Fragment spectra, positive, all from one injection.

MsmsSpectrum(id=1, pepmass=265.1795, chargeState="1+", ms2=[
    (81.0336, 11, "C5H5O+"),
    (81.0700, 9, "C6H9+"),
    (93.0700, 14, "C7H9+"),
    (107.0855, 15, "C8H11+"),
    (109.0649, 20, "C7H9O+"),
    (121.0648, 22, "C8H9O+"),
    (135.0806, 8, "C9H11O+"),
    (145.1012, 9, "C11H13+"),
    (187.1482, 14, "C14H19+ (C2H6O3 lost)"),
    (205.1588, 32, "C14H21O+ (C2H4O2 lost)"),
    (215.1431, 11, "C15H19O+ (CH6O2 lost)"),
    (233.1536, 100, "C15H21O2+ (CH4O lost)"),
    (234.1570, 10),
    (265.1791, 19, "precursor")
])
The ion is C16H25O3+. Confidence 1.00. RT = 3.3 min

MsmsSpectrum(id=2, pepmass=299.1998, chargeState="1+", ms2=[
    (85.1012, 18, "C6H13+"),
    (87.0442, 19, "C4H7O2+"),
    (89.0597, 20),
    (105.0701, 16, "C8H9+"),
    (113.0961, 16, "C7H13O+"),
    (129.0699, 25, "C10H9+"),
    (141.0699, 23, "C11H9+"),
    (143.0862, 17, "C11H11+"),
    (155.0853, 18, "C12H11+"),
    (169.1013, 55, "C13H13+"),
    (183.1172, 16, "C14H15+"),
    (253.1957, 29, "C19H25+ (CH2O2 lost)"),
    (281.1902, 45, "C20H25O+ (H2O lost)"),
    (299.2000, 100, "precursor")
])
The ion is C20H27O2+. Confidence 1.00. RT = 3.3 min.
Chance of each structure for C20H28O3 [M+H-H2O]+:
30% 15-deoxy-PGJ2, CCCCCC=CC=C1C(=O)C=CC1CC=CCCCC(=O)O
70% none of these

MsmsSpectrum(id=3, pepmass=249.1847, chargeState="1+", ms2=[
    (69.0702, 14, "C5H9+"),
    (81.0700, 12, "C6H9+"),
    (93.0699, 42, "C7H9+"),
    (95.0854, 8, "C7H11+"),
    (105.0698, 12, "C8H9+"),
    (107.0856, 26, "C8H11+"),
    (119.0856, 9, "C9H11+"),
    (121.1012, 25, "C9H13+"),
    (133.1013, 16, "C10H13+"),
    (135.1169, 36, "C10H15+"),
    (147.1170, 20, "C11H15+"),
    (161.1324, 9, "C12H17+ (C4H8O2 lost)"),
    (163.1122, 8, "C11H15O+ (C5H10O lost)"),
    (249.1848, 100, "precursor")
])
The ion is C16H25O2+. Confidence 1.00. RT = 3.4 min

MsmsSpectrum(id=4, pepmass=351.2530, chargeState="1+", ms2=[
    (81.0700, 39, "C6H9+"),
    (91.0542, 33, "C7H7+"),
    (93.0699, 49, "C7H9+"),
    (105.0699, 46, "C8H9+"),
    (107.0855, 39, "C8H11+"),
    (119.0856, 51, "C9H11+"),
    (121.1011, 34, "C9H13+"),
    (133.1012, 59, "C10H13+"),
    (135.1169, 40, "C10H15+"),
    (147.1169, 58, "C11H15+"),
    (161.1325, 44, "C12H17+"),
    (175.1481, 31, "C13H19+"),
    (241.1952, 40, "C18H25+"),
    (259.2054, 100, "C18H27O+ (C3H8O3 lost)")
])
The ion is C21H35O4+. Confidence 1.00. RT = 3.5 min

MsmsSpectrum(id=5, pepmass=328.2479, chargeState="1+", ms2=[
    (73.0651, 13, "C4H9O+"),
    (81.0699, 5, "C6H9+"),
    (89.0599, 14),
    (95.0854, 6, "C7H11+"),
    (107.0857, 6, "C8H11+"),
    (123.0804, 40, "C8H11O+"),
    (133.0861, 8),
    (135.0806, 6, "C9H11O+"),
    (181.1588, 10, "C12H21O+"),
    (219.1746, 13, "C15H23O+"),
    (237.1848, 8, "C15H25O2+ (C3H9NO2 lost)"),
    (247.1693, 50, "C16H23O2+ (C2H11NO2 lost)"),
    (265.1796, 100, "C16H25O3+ (C2H9NO lost)"),
    (266.1838, 6)
])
C18H34NO4+; most likely C18H30O4 as [M+NH4]+. No structure assigned. Confidence 0.98. RT = 3.5 min

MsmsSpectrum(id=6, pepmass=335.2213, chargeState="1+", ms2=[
    (67.0546, 59, "C5H7+"),
    (81.0701, 87, "C6H9+"),
    (91.0543, 67, "C7H7+"),
    (93.0699, 84, "C7H9+"),
    (105.0698, 80, "C8H9+"),
    (107.0491, 55, "C7H7O+"),
    (107.0855, 80, "C8H11+"),
    (111.0441, 100, "C6H7O2+"),
    (117.0699, 58, "C9H9+"),
    (119.0855, 65, "C9H11+"),
    (131.0856, 79, "C10H11+"),
    (169.1011, 55, "C13H13+"),
    (299.2000, 59, "C20H27O2+ (2 H2O lost)"),
    (317.2104, 57, "C20H29O3+ (H2O lost)")
])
C20H31O4+; most likely C20H30O4 as [M+H]+. No structure assigned. Confidence 0.75. RT = 3.5 min

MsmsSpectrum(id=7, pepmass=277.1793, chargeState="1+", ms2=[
    (69.0338, 10, "C4H5O+"),
    (81.0700, 15, "C6H9+"),
    (93.0698, 12, "C7H9+"),
    (95.0856, 13, "C7H11+"),
    (107.0856, 13, "C8H11+"),
    (109.0648, 11, "C7H9O+"),
    (119.0856, 9, "C9H11+"),
    (123.0805, 8, "C8H11O+"),
    (135.0804, 100, "C9H11O+"),
    (151.0754, 16, "C9H11O2+"),
    (203.1796, 9),
    (231.1744, 26, "C16H23O+ (CH2O2 lost)"),
    (249.1845, 9),
    (277.1794, 60, "precursor")
])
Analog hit: FA 18:4;O | [M+H-H2O]+ | delta +1.9793 | +O -CH2. Ion formula C17H25O3+. The formula is firmer than the structure. RT = 3.6 min

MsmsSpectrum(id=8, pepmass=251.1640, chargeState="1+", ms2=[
    (71.0495, 100, "C4H7O+"),
    (91.0543, 65, "C7H7+"),
    (93.0700, 42, "C7H9+"),
    (105.0699, 35, "C8H9+"),
    (109.0648, 49, "C7H9O+"),
    (117.0698, 40, "C9H9+"),
    (131.0856, 69, "C10H11+"),
    (141.0700, 41),
    (157.1013, 73, "C12H13+ (C3H10O3 lost)"),
    (159.1170, 78, "C12H15+ (C3H8O3 lost)"),
    (183.1169, 52, "C14H15+ (CH8O3 lost)"),
    (201.1275, 53, "C14H17O+ (CH6O2 lost)"),
    (219.1382, 37),
    (251.1638, 54, "precursor")
])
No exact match. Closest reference: 10,12-dihydroxy-9-methyl-4,13-dimethylene-6-oxatricyclo[7.4.0.0<3,7>]tridecan- 5-one, C=C1C(=O)OC2CC3(C)C(O)CC(O)C(=C)C3CC12 ([M+H-H2O]+ 247.1329), shifted by +4.0313 (+H4). Ion formula C15H23O3+. The link is tentative. RT = 3.6 min

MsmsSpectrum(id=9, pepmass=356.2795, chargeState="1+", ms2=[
    (71.0494, 2),
    (95.0856, 3),
    (107.0855, 3),
    (133.1012, 3),
    (135.0804, 3),
    (137.0960, 11, "C9H13O+"),
    (149.0963, 3),
    (233.1899, 6),
    (261.1847, 47, "C17H25O2+ (C3H13NO2 lost)"),
    (262.1877, 4),
    (279.1949, 4, "C17H27O3+ (C3H11NO lost)"),
    (293.2106, 100, "C18H29O3+ (C2H9NO lost)"),
    (294.2138, 8),
    (311.2207, 2)
])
C20H38NO4+; most likely C20H34O4 as [M+NH4]+. No structure assigned. Confidence 0.94. RT = 3.7 min

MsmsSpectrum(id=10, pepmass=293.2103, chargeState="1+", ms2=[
    (69.0338, 15, "C4H5O+"),
    (81.0700, 11, "C6H9+"),
    (95.0855, 16, "C7H11+"),
    (107.0855, 14, "C8H11+"),
    (109.1011, 11, "C8H13+"),
    (119.0856, 12, "C9H11+"),
    (133.1012, 11, "C10H13+"),
    (135.0804, 18, "C9H11O+"),
    (137.0961, 52, "C9H13O+"),
    (149.0961, 11, "C10H13O+"),
    (233.1899, 18, "C16H25O+ (C2H4O2 lost)"),
    (261.1847, 100, "C17H25O2+ (CH4O lost)"),
    (262.1880, 10),
    (293.2106, 67, "precursor")
])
The ion is C18H29O3+. Confidence 1.00. Co-elutes with scan 9, which gives this ion as a fragment: possibly formed in the source. RT = 3.7 min

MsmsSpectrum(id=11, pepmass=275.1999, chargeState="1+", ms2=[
    (81.0702, 22, "C6H9+"),
    (91.0542, 17, "C7H7+"),
    (93.0698, 17, "C7H9+"),
    (105.0699, 35, "C8H9+"),
    (107.0854, 14, "C8H11+"),
    (119.0857, 29, "C9H11+"),
    (131.0855, 15, "C10H11+"),
    (133.1013, 43, "C10H13+"),
    (145.1013, 23, "C11H13+"),
    (147.1170, 22, "C11H15+"),
    (159.1168, 21, "C12H15+"),
    (173.1322, 22, "C13H17+"),
    (257.1898, 18, "C18H25O+ (H2O lost)"),
    (275.2000, 100, "precursor")
])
The ion is C18H27O2+. Confidence 1.00. RT = 3.7 min

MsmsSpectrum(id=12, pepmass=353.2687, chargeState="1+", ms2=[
    (67.0546, 63, "C5H7+"),
    (79.0544, 35, "C6H7+"),
    (81.0700, 88, "C6H9+"),
    (93.0699, 54, "C7H9+"),
    (95.0855, 85, "C7H11+"),
    (107.0855, 45, "C8H11+"),
    (109.1012, 49, "C8H13+"),
    (119.0856, 29, "C9H11+"),
    (121.1012, 52, "C9H13+"),
    (131.0855, 34, "C10H11+"),
    (135.1167, 49, "C10H15+"),
    (149.1326, 31, "C11H17+"),
    (243.2106, 59, "C18H27+"),
    (261.2210, 100, "C18H29O+ (C3H8O3 lost)")
])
The ion is C21H37O4+. Confidence 1.00. RT = 3.8 min

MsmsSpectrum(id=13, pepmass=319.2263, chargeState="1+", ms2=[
    (67.0546, 66, "C5H7+"),
    (71.0858, 98, "C5H11+"),
    (87.0442, 100, "C4H7O2+"),
    (91.0543, 69, "C7H7+"),
    (93.0700, 60, "C7H9+"),
    (99.0805, 84, "C6H11O+"),
    (105.0699, 60, "C8H9+"),
    (131.0856, 78, "C10H11+"),
    (169.1013, 83, "C13H13+"),
    (187.1120, 66, "C13H15O+"),
    (205.1227, 62, "C13H17O2+"),
    (252.1676, 78),
    (301.1772, 82),
    (301.2155, 72, "C20H29O2+ (H2O lost)")
])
The ion is C20H31O3+. Confidence 1.00. RT = 3.9 min

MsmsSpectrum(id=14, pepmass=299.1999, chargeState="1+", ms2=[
    (81.0700, 16, "C6H9+"),
    (93.0699, 15, "C7H9+"),
    (117.0699, 19, "C9H9+"),
    (129.0699, 23, "C10H9+"),
    (131.0856, 20, "C10H11+"),
    (143.0856, 16, "C11H11+"),
    (155.0855, 15, "C12H11+"),
    (157.1013, 16, "C12H13+"),
    (169.1013, 19, "C13H13+"),
    (171.1168, 20, "C13H15+"),
    (183.1170, 15, "C14H15+"),
    (263.1785, 14, "C20H23+ (2 H2O lost)"),
    (281.1891, 26, "C20H25O+ (H2O lost)"),
    (299.1999, 100, "precursor")
])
The ion is C20H27O2+. Confidence 1.00. RT = 3.9 min

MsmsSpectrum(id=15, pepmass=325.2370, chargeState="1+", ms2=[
    (55.0547, 31, "C4H7+"),
    (67.0546, 25, "C5H7+"),
    (81.0701, 37, "C6H9+"),
    (83.0856, 40, "C6H11+"),
    (93.0699, 25, "C7H9+"),
    (95.0491, 34, "C6H7O+"),
    (97.1012, 38, "C7H13+"),
    (99.0804, 28, "C6H11O+"),
    (107.0855, 31, "C8H11+"),
    (125.0961, 48, "C8H13O+"),
    (163.1117, 71, "C11H15O+"),
    (275.2000, 51, "C18H27O2+ (CH6O2 lost)"),
    (293.2107, 100, "C18H29O3+ (CH4O lost)"),
    (307.2259, 35, "C19H31O3+ (H2O lost)")
])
The ion is C19H33O4+. Confidence 1.00. RT = 3.9 min

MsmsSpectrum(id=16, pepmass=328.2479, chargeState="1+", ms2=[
    (81.0700, 11, "C6H9+"),
    (95.0855, 9, "C7H11+"),
    (107.0854, 8, "C8H11+"),
    (109.0648, 35, "C7H9O+"),
    (121.0649, 14, "C8H9O+"),
    (181.1589, 8, "C12H21O+"),
    (197.1324, 7, "C15H17+"),
    (205.1586, 25),
    (215.1433, 11, "C15H19O+"),
    (223.1687, 8, "C14H23O2+"),
    (233.1536, 100, "C15H21O2+ (C3H13NO2 lost)"),
    (234.1565, 9),
    (251.1636, 9, "C15H23O3+ (C3H11NO lost)"),
    (265.1796, 66, "C16H25O3+ (C2H9NO lost)")
])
C18H34NO4+; most likely C18H30O4 as [M+NH4]+. No structure assigned. Confidence 0.92. RT = 3.9 min

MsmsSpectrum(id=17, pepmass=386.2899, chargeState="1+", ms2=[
    (71.0494, 66, "C4H7O+"),
    (81.0701, 34, "C6H9+"),
    (91.0542, 41, "C7H7+"),
    (93.0699, 24, "C7H9+"),
    (95.0855, 31, "C7H11+"),
    (99.0440, 100, "C5H7O2+"),
    (101.0597, 47, "C5H9O2+"),
    (105.0698, 32, "C8H9+"),
    (119.0857, 45, "C9H11+"),
    (129.0546, 29, "C6H9O3+"),
    (131.0703, 53, "C6H11O3+"),
    (131.0856, 25, "C10H11+"),
    (133.1014, 40, "C10H13+"),
    (189.1635, 31, "C14H21+")
])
C21H40NO5+; most likely C21H36O5 as [M+NH4]+. No structure assigned. Confidence 0.93. RT = 3.9 min

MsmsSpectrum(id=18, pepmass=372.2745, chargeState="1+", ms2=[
    (59.0496, 17, "C3H7O+"),
    (73.0286, 19, "C3H5O2+"),
    (73.0651, 11, "C4H9O+"),
    (89.0598, 27),
    (95.0855, 10, "C7H11+"),
    (133.0857, 21),
    (165.0916, 11, "C10H13O2+"),
    (181.1588, 10, "C12H21O+"),
    (249.1844, 11),
    (255.1590, 17, "C14H23O4+"),
    (277.1797, 49, "C17H25O3+ (C3H13NO2 lost)"),
    (281.2116, 17, "C17H29O3+ (C3H9NO2 lost)"),
    (291.1956, 15, "C18H27O3+ (C2H11NO2 lost)"),
    (309.2056, 100, "C18H29O4+ (C2H9NO lost)")
])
C20H38NO5+; most likely C20H34O5 as [M+NH4]+. No structure assigned. Confidence 0.97. RT = 3.9 min

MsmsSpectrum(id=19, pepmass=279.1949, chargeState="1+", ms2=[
    (69.0338, 11, "C4H5O+"),
    (71.0494, 10, "C4H7O+"),
    (81.0700, 13, "C6H9+"),
    (93.0700, 8, "C7H9+"),
    (95.0856, 14, "C7H11+"),
    (119.0855, 9, "C9H11+"),
    (133.1012, 8, "C10H13+"),
    (135.0804, 11, "C9H11O+"),
    (137.0961, 76, "C9H13O+"),
    (222.1571, 39),
    (223.1599, 8),
    (233.1896, 11, "C16H25O+ (CH2O2 lost)"),
    (261.1847, 23, "C17H25O2+ (H2O lost)"),
    (279.1951, 100, "precursor")
])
The ion is C17H27O3+. Confidence 0.99. RT = 3.9 min

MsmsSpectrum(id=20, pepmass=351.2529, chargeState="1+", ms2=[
    (81.0700, 92, "C6H9+"),
    (91.0543, 59, "C7H7+"),
    (93.0699, 72, "C7H9+"),
    (95.0855, 70, "C7H11+"),
    (105.0699, 74, "C8H9+"),
    (119.0856, 82, "C9H11+"),
    (121.1012, 58, "C9H13+"),
    (133.1013, 68, "C10H13+"),
    (151.1120, 91, "C10H15O+"),
    (161.1326, 93, "C12H17+"),
    (175.1483, 66, "C13H19+"),
    (241.1951, 77, "C18H25+"),
    (259.2054, 100, "C18H27O+ (C3H8O3 lost)"),
    (351.2525, 74, "precursor")
])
The ion is C21H35O4+. Confidence 1.00. RT = 4.0 min

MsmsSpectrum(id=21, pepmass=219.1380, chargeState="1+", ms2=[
    (79.0544, 30, "C6H7+"),
    (91.0543, 52, "C7H7+"),
    (93.0698, 24, "C7H9+"),
    (105.0699, 25, "C8H9+"),
    (117.0699, 48, "C9H9+"),
    (131.0856, 51, "C10H11+ (C4H8O2 lost)"),
    (135.0805, 31, "C9H11O+ (C5H8O lost)"),
    (141.0700, 29, "C11H9+ (C3H10O2 lost)"),
    (157.1013, 31, "C12H13+ (C2H6O2 lost)"),
    (159.1170, 51, "C12H15+ (C2H4O2 lost)"),
    (173.1327, 37, "C13H17+ (CH2O2 lost)"),
    (183.1171, 54, "C14H15+ (2 H2O lost)"),
    (201.1275, 66, "C14H17O+ (H2O lost)"),
    (219.1384, 100, "precursor")
])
The ion is C14H19O2+. Confidence 1.00. RT = 4.0 min

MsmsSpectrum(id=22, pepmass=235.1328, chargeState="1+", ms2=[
    (67.0545, 7, "C5H7+"),
    (93.0700, 6, "C7H9+"),
    (105.0699, 6, "C8H9+"),
    (107.0856, 11, "C8H11+"),
    (109.1013, 6, "C8H13+"),
    (119.0855, 9, "C9H11+"),
    (123.0441, 100, "C7H7O2+"),
    (137.0599, 6, "C8H9O2+ (C6H10O lost)"),
    (147.0806, 11, "C10H11O+ (C4H8O2 lost)"),
    (161.1326, 16, "C12H17+ (C2H2O3 lost)"),
    (171.1169, 8, "C13H15+ (CH2O2 + H2O lost)"),
    (189.1274, 12, "C13H17O+ (CH2O2 lost)"),
    (192.0907, 22),
    (201.0961, 8)
])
The ion is C14H19O3+. Confidence 1.00. RT = 4.0 min

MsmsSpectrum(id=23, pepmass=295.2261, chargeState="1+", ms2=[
    (55.0183, 31, "C3H3O+"),
    (67.0546, 30, "C5H7+"),
    (81.0701, 43, "C6H9+"),
    (93.0700, 34, "C7H9+"),
    (95.0856, 43, "C7H11+"),
    (107.0856, 31, "C8H11+"),
    (111.0805, 88, "C7H11O+"),
    (133.1013, 30, "C10H13+"),
    (151.1117, 27, "C10H15O+"),
    (165.1275, 29, "C11H17O+"),
    (221.1538, 67, "C14H21O2+ (C4H10O lost)"),
    (277.1799, 73),
    (277.2160, 100, "C18H29O2+ (H2O lost)"),
    (295.2260, 45, "precursor")
])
The ion is C18H31O3+. Confidence 1.00. RT = 4.1 min

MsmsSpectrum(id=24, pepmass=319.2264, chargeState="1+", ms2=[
    (71.0859, 100, "C5H11+"),
    (81.0700, 37, "C6H9+"),
    (91.0543, 43, "C7H7+"),
    (99.0805, 78, "C6H11O+"),
    (105.0699, 39, "C8H9+"),
    (117.0699, 59, "C9H9+"),
    (129.0699, 46, "C10H9+"),
    (131.0857, 51, "C10H11+"),
    (141.1275, 50, "C9H17O+"),
    (143.0856, 47, "C11H11+"),
    (145.1013, 53, "C11H13+"),
    (169.1013, 60, "C13H13+"),
    (187.1118, 39, "C13H15O+"),
    (301.2156, 55, "C20H29O2+ (H2O lost)")
])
The ion is C20H31O3+. Confidence 1.00. RT = 4.1 min

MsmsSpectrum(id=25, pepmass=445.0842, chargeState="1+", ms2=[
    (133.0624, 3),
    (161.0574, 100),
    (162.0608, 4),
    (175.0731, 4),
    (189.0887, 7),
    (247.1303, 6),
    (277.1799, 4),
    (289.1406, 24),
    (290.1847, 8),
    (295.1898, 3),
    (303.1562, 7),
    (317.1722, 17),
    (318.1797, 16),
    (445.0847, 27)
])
Unknown. RT = 4.1 min

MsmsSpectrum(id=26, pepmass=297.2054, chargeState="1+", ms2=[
    (57.0339, 11, "C3H5O+"),
    (81.0700, 14, "C6H9+"),
    (95.0855, 18, "C7H11+"),
    (107.0855, 16, "C8H11+"),
    (109.1012, 11, "C8H13+"),
    (119.0856, 13, "C9H11+"),
    (123.0804, 100, "C8H11O+"),
    (135.0804, 25, "C9H11O+"),
    (181.1587, 19, "C12H21O+"),
    (219.1745, 31, "C15H23O+ (C2H6O3 lost)"),
    (237.1848, 12, "C15H25O2+ (C2H4O2 lost)"),
    (247.1691, 78, "C16H23O2+ (CH6O2 lost)"),
    (265.1795, 18, "C16H25O3+ (CH4O lost)"),
    (279.1951, 53, "C17H27O3+ (H2O lost)")
])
The ion is C17H29O4+. Confidence 0.99. RT = 4.2 min

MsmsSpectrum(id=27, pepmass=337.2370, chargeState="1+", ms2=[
    (67.0546, 40, "C5H7+"),
    (71.0858, 100, "C5H11+"),
    (79.0544, 41, "C6H7+"),
    (81.0700, 51, "C6H9+"),
    (91.0542, 45, "C7H7+"),
    (93.0699, 57, "C7H9+"),
    (99.0805, 61, "C6H11O+"),
    (105.0699, 55, "C8H9+"),
    (107.0856, 38, "C8H11+"),
    (117.0699, 36, "C9H9+"),
    (119.0856, 47, "C9H11+"),
    (121.0649, 40, "C8H9O+"),
    (131.0856, 53, "C10H11+"),
    (151.1118, 52, "C10H15O+")
])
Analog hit: 7-hydroxy-1,4a-dimethyl-9-oxo-7-propan-2-yl-2,3,4,4b,5,6,10,10a-octahydrophenanthrene-1-carboxylic acid | CC(C)C1(O)C=C2C(=O)CC3C(C)(C(=O)O)CCCC3(C)C2CC1 | [M+H]+ | delta +2.0157 | +H2. Likely C20H32O4, observed as [M+H]+. Reads as two more hydrogens (a reduced form). The scaffold is a hypothesis. RT = 4.2 min

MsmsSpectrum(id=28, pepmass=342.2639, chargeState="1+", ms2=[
    (73.0651, 74, "C4H9O+"),
    (95.0855, 11, "C7H11+"),
    (107.0855, 10, "C8H11+"),
    (123.0804, 61, "C8H11O+"),
    (135.0804, 16, "C9H11O+"),
    (137.0962, 24, "C9H13O+"),
    (181.1586, 10, "C12H21O+"),
    (219.1746, 21),
    (237.1845, 12, "C15H25O2+"),
    (247.1692, 96, "C16H23O2+ (C3H13NO2 lost)"),
    (248.1726, 10),
    (265.1794, 17, "C16H25O3+ (C3H11NO lost)"),
    (279.1951, 100, "C17H27O3+ (C2H9NO lost)"),
    (280.1982, 12)
])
C19H36NO4+; most likely C19H32O4 as [M+NH4]+. No structure assigned. Confidence 0.95. RT = 4.2 min

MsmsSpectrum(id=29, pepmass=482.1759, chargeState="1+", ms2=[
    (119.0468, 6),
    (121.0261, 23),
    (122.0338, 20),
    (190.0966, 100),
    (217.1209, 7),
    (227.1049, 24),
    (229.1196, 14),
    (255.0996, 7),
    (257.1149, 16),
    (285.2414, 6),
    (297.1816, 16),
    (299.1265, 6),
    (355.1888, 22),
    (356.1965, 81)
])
Not annotated. RT = 4.2 min

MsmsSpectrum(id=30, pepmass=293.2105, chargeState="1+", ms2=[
    (69.0338, 9, "C4H5O+"),
    (81.0700, 8, "C6H9+"),
    (93.0699, 6, "C7H9+"),
    (95.0491, 17, "C6H7O+"),
    (95.0855, 10, "C7H11+"),
    (107.0855, 7, "C8H11+"),
    (135.0804, 6, "C9H11O+"),
    (137.0961, 23, "C9H13O+"),
    (149.0962, 7, "C10H13O+"),
    (163.1117, 8, "C11H15O+"),
    (223.1330, 7, "C13H19O3+ (C5H10 lost)"),
    (261.1847, 15, "C17H25O2+ (CH4O lost)"),
    (275.2001, 7, "C18H27O2+ (H2O lost)"),
    (293.2107, 100, "precursor")
])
The ion is C18H29O3+. Confidence 1.00. RT = 4.2 min

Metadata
Source given for the study: environmental samples
Acquired on: Q Exactive
Preparation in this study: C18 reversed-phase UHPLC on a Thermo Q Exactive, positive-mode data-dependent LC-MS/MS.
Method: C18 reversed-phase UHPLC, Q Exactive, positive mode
Data set: EMP 500 Metabolomics
